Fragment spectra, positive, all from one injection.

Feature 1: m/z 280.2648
245.2273	100 (C18H29+ (H2O + NH3 lost))
149.0241	33
202.2305	10
163.1488	8 (C12H19+)
257.1102	8
149.1332	8 (C11H17+)
175.1481	7
243.2116	6
89.8806	6
133.1016	5 (C10H13+)
165.1644	5 (C12H21+)
179.1811	5
189.1649	5
252.1830	5
257.0654	4
135.1179	4 (C10H15+)
109.1014	4 (C8H13+)
257.2425	4
211.2487	4
276.9430	4
161.1337	4
277.1487	4
257.0446	4
141.9044	4
276.1236	3
246.0825	3
101.0005	3
126.1404	3
Assignment: Composition C18H34NO+; not identified further. RT = 27.4 min

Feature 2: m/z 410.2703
374.2490	100 (C26H32NO+ (2 H2O lost))
348.2695	31 (C25H34N+ (CH2O3 lost))
375.2524	25
238.1599	24 (C17H20N+)
364.2646	8 (C25H34NO+ (CH2O2 lost))
349.2731	7
356.2385	7 (C26H30N+ (3 H2O lost))
346.2541	5 (C25H32N+ (CH2O2 + H2O lost))
239.1635	4
240.1753	4
389.8423	3
284.0668	3
294.1862	2
365.2677	2
Assignment: Best ion formula, uncertain: C26H36NO3+. RT = 28.8 min

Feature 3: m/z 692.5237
551.5046	100 (C35H67O4+)
284.0665	10
418.7643	6
202.2338	6
389.8200	6
448.3080	5
645.5674	5
257.0656	4
257.2516	4
335.2439	4
566.8236	3
361.9585	3
252.1748	3
512.0795	3
448.4734	3
245.2393	3
202.0845	3
257.1826	3
337.2030	3
374.2451	3
370.2088	3
284.1631	2
645.6770	2
257.1336	2
402.0473	2
280.9040	2
234.9103	2
470.7146	2
Assignment: phosphatidylethanolamine; PE 32:0; C37H74NO8P; [M+H]+. RT = 29.3 min

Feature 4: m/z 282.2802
247.2429	100 (C18H31+ (H2O + NH3 lost))
149.1332	15 (C11H17+)
248.2463	14
163.1488	13
135.1175	11 (C10H15+)
177.1646	10
191.1803	8
95.0861	6 (C7H11+)
121.1019	5 (C9H13+)
109.1018	4 (C8H13+)
151.1490	4 (C11H19+)
165.1647	4
212.2017	4
198.1860	3
123.1175	3
226.2175	3
170.1545	3
184.1703	3
107.0861	3
137.1333	3
153.1281	3
167.1438	2
81.0703	2
139.1125	2
97.1017	2
128.1076	2
156.1391	2
205.1962	2
Assignment: Composition C18H36NO+; not identified further. Class: Fatty Acyls. RT = 30.0 min

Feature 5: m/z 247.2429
149.1332	100 (C11H17+ (C7H14 lost))
163.1488	86 (C12H19+ (C6H12 lost))
135.1175	74 (C10H15+)
177.1645	71 (C13H21+ (C5H10 lost))
191.1802	55 (C14H23+ (C4H8 lost))
121.1020	32 (C9H13+)
205.1961	21 (C15H25+ (C3H6 lost))
95.0862	18 (C7H11+)
107.0861	14 (C8H11+)
109.1019	13 (C8H13+)
81.0704	12 (C6H9+)
93.0704	12 (C7H9+)
151.1488	12 (C11H19+ (C7H12 lost))
165.1646	11 (C12H21+ (C6H10 lost))
123.1173	10 (C9H15+)
202.2345	9
219.2118	8 (C16H27+ (C2H4 lost))
137.1332	8 (C10H17+)
179.1809	5
89.8820	4
243.1850	4
103.0483	4
202.1830	4
68.9222	4
71.0169	4
79.0546	3
185.8657	3
188.0223	3
Assignment: Composition C18H31+; not identified further. May be an in-source fragment. RT = 30.0 min

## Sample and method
Sample origin: Pseudonocardia
Strain: KRD181
Title: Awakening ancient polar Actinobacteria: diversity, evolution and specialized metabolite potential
